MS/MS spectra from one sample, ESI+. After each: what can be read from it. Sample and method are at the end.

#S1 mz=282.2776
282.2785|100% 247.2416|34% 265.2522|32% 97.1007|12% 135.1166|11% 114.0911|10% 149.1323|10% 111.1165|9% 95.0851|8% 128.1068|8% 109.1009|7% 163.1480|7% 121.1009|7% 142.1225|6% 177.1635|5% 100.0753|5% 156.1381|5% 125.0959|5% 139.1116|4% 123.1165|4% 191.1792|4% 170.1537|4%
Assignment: Lipid FA 18:1 amide (C18H35NO, [M+H]+), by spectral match. (fatty acid amide). Retention time: 1065 s.
Peak formulas, by exact mass: 282.2785: precursor; 265.2522: C18H33O+ (loss of NH3); 247.2416: C18H31+ (loss of H2O + NH3); 170.1537: C10H20NO+; 156.1381: C9H18NO+; 149.1323: C11H17+; 142.1225: C8H16NO+; 139.1116: C9H15O+; 135.1166: C10H15+; 128.1068: C7H14NO+; 125.0959: C8H13O+; 123.1165: C9H15+; 121.1009: C9H13+; 114.0911: C6H12NO+; 111.1165: C8H15+; 109.1009: C8H13+; 100.0753: C5H10NO+; 97.1007: C7H13+; 95.0851: C7H11+

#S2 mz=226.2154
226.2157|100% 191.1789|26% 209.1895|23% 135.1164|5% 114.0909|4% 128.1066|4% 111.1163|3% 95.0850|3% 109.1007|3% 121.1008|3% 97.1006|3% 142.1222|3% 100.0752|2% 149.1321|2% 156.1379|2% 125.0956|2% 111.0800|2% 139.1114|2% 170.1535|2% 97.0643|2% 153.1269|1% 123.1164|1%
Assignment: The ion is C14H28NO+. Likely class: Fatty Acyls. Estimated probability 0.92. Retention time: 1069 s.
Peak formulas, by exact mass: 226.2157: precursor; 209.1895: C14H25O+ (loss of NH3); 191.1789: C14H23+ (loss of H2O + NH3); 170.1535: C10H20NO+ (loss of C4H8); 156.1379: C9H18NO+ (loss of C5H10); 153.1269: C10H17O+ (loss of C4H11N); 149.1321: C11H17+ (loss of C3H11NO); 142.1222: C8H16NO+ (loss of C6H12); 139.1114: C9H15O+ (loss of C5H13N); 128.1066: C7H14NO+ (loss of C7H14); 125.0956: C8H13O+; 123.1164: C9H15+; 121.1008: C9H13+; 114.0909: C6H12NO+; 111.1163: C8H15+; 111.0800: C7H11O+; 109.1007: C8H13+; 100.0752: C5H10NO+; 97.1006: C7H13+; 97.0643: C6H9O+; 95.0850: C7H11+

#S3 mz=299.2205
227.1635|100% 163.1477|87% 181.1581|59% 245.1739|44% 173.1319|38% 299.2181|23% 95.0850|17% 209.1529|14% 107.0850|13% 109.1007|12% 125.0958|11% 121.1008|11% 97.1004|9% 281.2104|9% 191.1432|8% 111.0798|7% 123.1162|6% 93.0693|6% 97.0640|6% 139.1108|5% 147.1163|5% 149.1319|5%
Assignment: C17H31O4+; most likely C17H30O4 as [M+H]+. No structure assigned. Estimated probability 0.81. Retention time: 1079 s.
Structure candidates for C17H30O4 [M+H]+, most likely first: 1,6-dioxacyclononadecane-7,19-dione, O=C1CCCCCCCCCCCC(=O)OCCCCO1: 29%; 3-methyl-1,5-dioxacyclooctadecane-6,18-dione, CC1COC(=O)CCCCCCCCCCCC(=O)OC1: 20%; something else: 51%
Peak formulas, by exact mass: 299.2181: precursor; 281.2104: C17H29O3+ (loss of H2O); 245.1739: C13H25O4+ (loss of C4H6); 227.1635: C13H23O3+ (loss of C4H8O); 209.1529: C13H21O2+ (loss of C4H10O2); 181.1581: C12H21O+; 163.1477: C12H19+; 149.1319: C11H17+; 147.1163: C11H15+; 139.1108: C9H15O+; 125.0958: C8H13O+; 123.1162: C9H15+; 121.1008: C9H13+; 111.0798: C7H11O+; 109.1007: C8H13+; 107.0850: C8H11+; 97.1004: C7H13+; 97.0640: C6H9O+; 95.0850: C7H11+; 93.0693: C7H9+

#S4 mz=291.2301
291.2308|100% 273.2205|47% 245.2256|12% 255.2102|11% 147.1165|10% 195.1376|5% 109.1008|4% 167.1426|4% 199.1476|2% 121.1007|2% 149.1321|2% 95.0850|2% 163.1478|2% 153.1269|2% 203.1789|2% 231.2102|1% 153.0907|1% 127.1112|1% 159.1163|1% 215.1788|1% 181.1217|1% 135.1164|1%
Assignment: C19H31O2+; most likely C19H30O2 as [M+H]+. No structure assigned. Estimated probability 0.98. Retention time: 1083 s.
Peak formulas, by exact mass: 291.2308: precursor; 273.2205: C19H29O+ (loss of H2O); 255.2102: C19H27+ (loss of 2 H2O); 245.2256: C18H29+ (loss of CH2O2); 195.1376: C12H19O2+ (loss of C7H12); 167.1426: C11H19O+; 149.1321: C11H17+; 147.1165: C11H15+; 121.1007: C9H13+; 109.1008: C8H13+

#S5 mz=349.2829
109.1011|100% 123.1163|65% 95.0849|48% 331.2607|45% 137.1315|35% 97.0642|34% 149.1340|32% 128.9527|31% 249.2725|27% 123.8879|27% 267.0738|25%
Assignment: The ion is C21H37N2O2+. Estimated probability 0.90. Retention time: 1085 s.
Peak formulas, by exact mass: 137.1315: C10H17+; 123.1163: C9H15+; 109.1011: C8H13+; 97.0642: C6H9O+; 95.0849: C7H11+

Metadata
Organism: Homo sapiens
Mass spectrometer: LTQ Orbitrap Velos
Study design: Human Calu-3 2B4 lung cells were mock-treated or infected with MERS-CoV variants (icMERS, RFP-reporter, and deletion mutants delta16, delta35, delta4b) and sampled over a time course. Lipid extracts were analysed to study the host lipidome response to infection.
Run details: treatment: MERS-CoV delta16 mutant infection; method: lipidomics, positive mode; material: Calu-3 2B4 cells; time: 3 hours
Dataset: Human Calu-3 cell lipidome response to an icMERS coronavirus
